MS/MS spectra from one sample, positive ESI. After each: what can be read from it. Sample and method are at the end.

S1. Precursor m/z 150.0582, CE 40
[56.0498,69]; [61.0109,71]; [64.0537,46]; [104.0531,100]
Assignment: Ion C5H12NO2S+, likely [M+H]+ of C5H11NO2S; structure open. Class: Carboxylic acids and derivatives. (p = 0.91). RT = 5.5 min.
Structure candidates for C5H11NO2S [M+H]+, most likely first: 47% Methionine, CSCCC(N)C(=O)O | 53% something else
Peak assignments: 56.0498 = C3H6N+ (C2H6O2S lost) | 61.0109 = C2H5S+ (C3H7NO2 lost) | 104.0531 = C4H10NS+ (CH2O2 lost)

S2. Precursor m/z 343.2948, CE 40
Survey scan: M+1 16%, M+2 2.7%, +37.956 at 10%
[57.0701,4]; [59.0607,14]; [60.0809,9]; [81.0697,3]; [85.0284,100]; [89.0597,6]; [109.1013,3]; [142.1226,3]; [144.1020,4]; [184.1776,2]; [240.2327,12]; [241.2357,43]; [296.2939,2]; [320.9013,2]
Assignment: The ion is C19H39N2O3+. (p = 0.98). RT = 5.7 min.
Structure candidates, most likely first: 15% CCCCCCCCCCCC(=O)NC(CC(=O)O)C[N+](C)(C)C as [M]+ (in silico) | 7% Lauramidopropyl betaine, CCCCCCCCCCCC(=O)NCCC[N+](C)(C)CC(=O)[O-] as [M+H]+ | 78% something else
Peak assignments: 57.0701 = C4H9+ | 59.0607 = C2H7N2+ | 60.0809 = C3H10N+ | 85.0284 = C4H5O2+ | 240.2327 = C15H30NO+

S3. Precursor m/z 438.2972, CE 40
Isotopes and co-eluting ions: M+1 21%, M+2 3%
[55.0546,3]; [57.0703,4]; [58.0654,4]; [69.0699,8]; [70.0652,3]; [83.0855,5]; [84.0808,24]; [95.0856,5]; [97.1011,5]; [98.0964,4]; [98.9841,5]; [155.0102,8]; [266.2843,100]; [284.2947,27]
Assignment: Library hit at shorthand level: LPE O-16:1 | C21H44NO6P | [M+H]+. Double-bond position and branching are not determined. (ether lysophosphatidylethanolamine). RT = 5.8 min.
Peak assignments: 70.0652 = C4H8N+ | 83.0855 = C6H11+ | 84.0808 = C5H10N+ | 95.0856 = C7H11+ | 97.1011 = C7H13+ | 98.0964 = C6H12N+ | 98.9841 = H4O4P+ | 155.0102 = C3H8O5P+ | 266.2843 = C18H36N+ | 284.2947 = C18H38NO+

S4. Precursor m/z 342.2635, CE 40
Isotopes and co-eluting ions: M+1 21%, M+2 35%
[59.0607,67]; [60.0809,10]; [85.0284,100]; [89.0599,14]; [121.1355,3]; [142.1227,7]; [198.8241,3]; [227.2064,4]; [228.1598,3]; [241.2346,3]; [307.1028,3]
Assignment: The ion is C19H36NO4+. Class: Fatty Acyls. (p = 1.00). RT = 5.9 min.
Peak assignments: 60.0809 = C3H10N+ | 85.0284 = C4H5O2+ | 142.1227 = C8H16NO+

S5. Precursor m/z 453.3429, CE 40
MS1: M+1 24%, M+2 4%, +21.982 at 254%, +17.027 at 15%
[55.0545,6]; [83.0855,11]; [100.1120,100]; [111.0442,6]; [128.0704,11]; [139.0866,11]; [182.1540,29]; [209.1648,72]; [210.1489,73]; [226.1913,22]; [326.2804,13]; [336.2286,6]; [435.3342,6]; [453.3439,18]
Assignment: The ion is C24H45N4O4+. Class: Lactams. (p = 0.99). RT = 6.0 min.
Peak assignments: 55.0545 = C4H7+ | 83.0855 = C6H11+ | 100.1120 = C6H14N+ | 111.0442 = C6H7O2+ | 128.0704 = C6H10NO2+ | 139.0866 = C7H11N2O+ | 182.1540 = C11H20NO+ | 209.1648 = C12H21N2O+ | 210.1489 = C12H20NO2+ | 226.1913 = C12H24N3O+ | 326.2804 = C18H36N3O2+ | 336.2286 = C18H30N3O3+ | 435.3342 = C24H43N4O3+ (H2O lost) | 453.3439 = C24H45N4O4+ precursor

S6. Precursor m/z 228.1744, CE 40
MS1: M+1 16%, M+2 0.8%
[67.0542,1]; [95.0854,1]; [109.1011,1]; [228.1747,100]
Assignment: The ion is C16H22N+. (p = 0.97). RT = 6.0 min.
Peak assignments: 67.0542 = C5H7+ | 95.0854 = C7H11+ | 109.1011 = C8H13+ | 228.1747 = C16H22N+ precursor

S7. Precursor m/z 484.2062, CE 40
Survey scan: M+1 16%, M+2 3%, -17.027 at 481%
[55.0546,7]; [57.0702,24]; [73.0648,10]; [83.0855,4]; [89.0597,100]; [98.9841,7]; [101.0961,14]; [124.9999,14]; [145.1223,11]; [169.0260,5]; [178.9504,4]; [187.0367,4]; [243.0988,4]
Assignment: Ion C16H40NO11P2+, likely [M+NH4]+ of C16H36O11P2; structure open. Class: Organic phosphoric acids and derivatives. (p = 0.93). RT = 6.2 min.
Structure candidates for C16H36O11P2 [M+NH4]+, most likely first: 21% CCCCOCCOCCOP(=O)(O)OP(=O)(O)OCCOCCOCCCC (in silico) | 79% something else
Peak assignments: 55.0546 = C4H7+ | 57.0702 = C4H9+ | 73.0648 = C4H9O+ | 83.0855 = C6H11+ | 89.0597 = C4H9O2+ | 98.9841 = H4O4P+ | 101.0961 = C6H13O+ | 124.9999 = C2H6O4P+ | 145.1223 = C8H17O2+ | 169.0260 = C4H10O5P+

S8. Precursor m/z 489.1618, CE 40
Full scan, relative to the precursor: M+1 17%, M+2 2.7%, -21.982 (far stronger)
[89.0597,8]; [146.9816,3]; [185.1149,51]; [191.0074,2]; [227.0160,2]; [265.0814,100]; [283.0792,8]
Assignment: Ion C16H36NaO11P2+, likely [M+Na]+ of C16H36O11P2; structure open. (p = 0.95). RT = 6.2 min.
Structure candidates for C16H36O11P2 [M+Na]+, most likely first: 21% CCCCOCCOCCOP(=O)(O)OP(=O)(O)OCCOCCOCCCC (in silico) | 79% something else
Peak assignments: 89.0597 = C4H9O2+ | 185.1149 = C8H18NaO3+ | 265.0814 = C8H19NaO6P+

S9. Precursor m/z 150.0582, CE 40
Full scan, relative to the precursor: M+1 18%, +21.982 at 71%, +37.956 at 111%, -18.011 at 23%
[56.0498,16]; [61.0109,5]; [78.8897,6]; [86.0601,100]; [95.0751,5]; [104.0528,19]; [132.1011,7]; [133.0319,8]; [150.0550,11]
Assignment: Not annotated. RT = 6.3 min

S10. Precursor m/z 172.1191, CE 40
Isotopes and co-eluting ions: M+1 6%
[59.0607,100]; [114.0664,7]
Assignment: The ion is C6H14N5O+. (p = 0.98). RT = 6.8 min.
Structure candidates for C6H13N5O [M+H]+, most likely first: 12% 2-amino-1-methyl-3,4,5,7,8,9-hexahydro-2H-purin-6-one, CN1C(=O)C2NCNC2NC1N | 6% 2-(methylamino)-1,2,3,4,5,7,8,9-octahydropurin-6-one, CNC1NC(=O)C2NCNC2N1 | 82% something else
Peak assignments: 59.0607 = C2H7N2+ | 114.0664 = C4H8N3O+ (C2H6N2 lost)

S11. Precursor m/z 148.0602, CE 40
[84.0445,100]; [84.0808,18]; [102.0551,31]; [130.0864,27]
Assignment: Ion C5H10NO4+, likely [M+H]+ of C5H9NO4; structure open. Class: Carboxylic acids and derivatives. (p = 0.93). RT = 7.1 min.
Structure candidates for C5H9NO4 [M+H]+, most likely first: 30% glutamic acid, NC(CCC(=O)O)C(=O)O | 23% threo-beta-Methylaspartic acid, CC(C(=O)O)C(N)C(=O)O | 47% something else
Peak assignments: 84.0445 = C4H6NO+ (CH2O2 + H2O lost) | 102.0551 = C4H8NO2+ (CH2O2 lost)

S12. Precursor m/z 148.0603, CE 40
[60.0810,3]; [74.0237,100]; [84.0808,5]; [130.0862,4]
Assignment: Ion C5H10NO4+, likely [M+H]+ of C5H9NO4; structure open. Class: Carboxylic acids and derivatives. (p = 1.00). RT = 7.9 min.
Structure candidates for C5H9NO4 [M+H]+, most likely first: 49% threo-beta-Methylaspartic acid, CC(C(=O)O)C(N)C(=O)O | 22% 5-Hydroxy-4-oxo-norvaline, NC(CC(=O)CO)C(=O)O | 11% 2-amino-4-hydroxy-3-oxopentanoic acid, CC(O)C(=O)C(N)C(=O)O | 10% COC(=O)CC(N)C(=O)O | 8% something else
Peak assignments: 74.0237 = C2H4NO2+ (C3H6O2 lost)

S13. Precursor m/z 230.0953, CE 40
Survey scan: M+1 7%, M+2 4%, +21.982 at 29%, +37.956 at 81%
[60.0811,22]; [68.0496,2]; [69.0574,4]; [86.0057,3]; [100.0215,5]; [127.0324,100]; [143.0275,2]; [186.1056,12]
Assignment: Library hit: Ergothioneine; C9H16N3O2S; [M]+; C[N+](C)(C)C(Cc1c[nH]c(=S)[nH]1)C(=O)O. (Carboxylic acids and derivatives). RT = 8.3 min.
Peak assignments: 60.0811 = C3H10N+ protonated trimethylamine | 68.0496 = C4H6N+ | 86.0057 = C3H4NS+ | 100.0215 = C4H6NS+ | 127.0324 = C5H7N2S+ | 143.0275 = C5H7N2OS+ (C4H9NO lost) | 186.1056 = C8H16N3S+ (CO2 lost)

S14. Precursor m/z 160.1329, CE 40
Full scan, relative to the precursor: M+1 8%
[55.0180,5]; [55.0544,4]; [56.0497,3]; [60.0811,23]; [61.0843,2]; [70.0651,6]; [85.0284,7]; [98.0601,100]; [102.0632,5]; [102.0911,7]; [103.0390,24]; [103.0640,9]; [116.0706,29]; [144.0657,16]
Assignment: The ion is C8H18NO2+. (p = 0.96). RT = 8.9 min.
Peak assignments: 55.0180 = C3H3O+ | 60.0811 = C3H10N+ | 70.0651 = C4H8N+ (C4H10O2 lost) | 85.0284 = C4H5O2+ (C4H13N lost) | 98.0601 = C5H8NO+ (C3H10O lost) | 102.0911 = C5H12NO+ (C3H6O lost) | 116.0706 = C5H10NO2+ (C3H8 lost)

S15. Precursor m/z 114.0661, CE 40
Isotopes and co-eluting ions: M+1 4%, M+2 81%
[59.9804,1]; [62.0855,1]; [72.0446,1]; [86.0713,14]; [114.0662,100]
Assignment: The ion is C4H8N3O+. Possibly formed in the source. (p = 0.99). RT = 11.2 min.
Peak assignments: 72.0446 = C3H6NO+ (CH2N2 lost) | 86.0713 = C3H8N3+ (CO lost) | 114.0662 = C4H8N3O+ precursor

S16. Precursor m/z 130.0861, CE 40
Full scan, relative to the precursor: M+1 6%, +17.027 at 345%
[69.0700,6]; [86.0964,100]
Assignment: The ion is C6H12NO2+. (p = 1.00). RT = 12.3 min.
Peak assignments: 69.0700 = C5H9+ (CH3NO2 lost) | 86.0964 = C5H12N+ (CO2 lost)

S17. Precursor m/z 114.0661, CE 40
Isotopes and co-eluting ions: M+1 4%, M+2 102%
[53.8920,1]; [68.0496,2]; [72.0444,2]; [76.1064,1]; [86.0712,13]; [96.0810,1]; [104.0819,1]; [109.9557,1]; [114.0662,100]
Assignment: The ion is C4H8N3O+. Class: Carboxylic acids and derivatives. Possibly formed in the source. (p = 1.00). RT = 14.1 min.
Peak assignments: 72.0444 = C3H6NO+ (CH2N2 lost) | 86.0712 = C3H8N3+ (CO lost) | 114.0662 = C4H8N3O+ precursor

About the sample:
Organism: Mus musculus
Mass spectrometer: Thermo Q Exactive Orbitrap
Sample metadata: time: 2 hours after treatment; treatment: vehicle (saline, oral gavage); material: tumor interstitial fluid (pancreatic ductal adenocarcinoma); chromatography: HILIC; XBridge Amide (100 x 4.6mm,3.5um)
Data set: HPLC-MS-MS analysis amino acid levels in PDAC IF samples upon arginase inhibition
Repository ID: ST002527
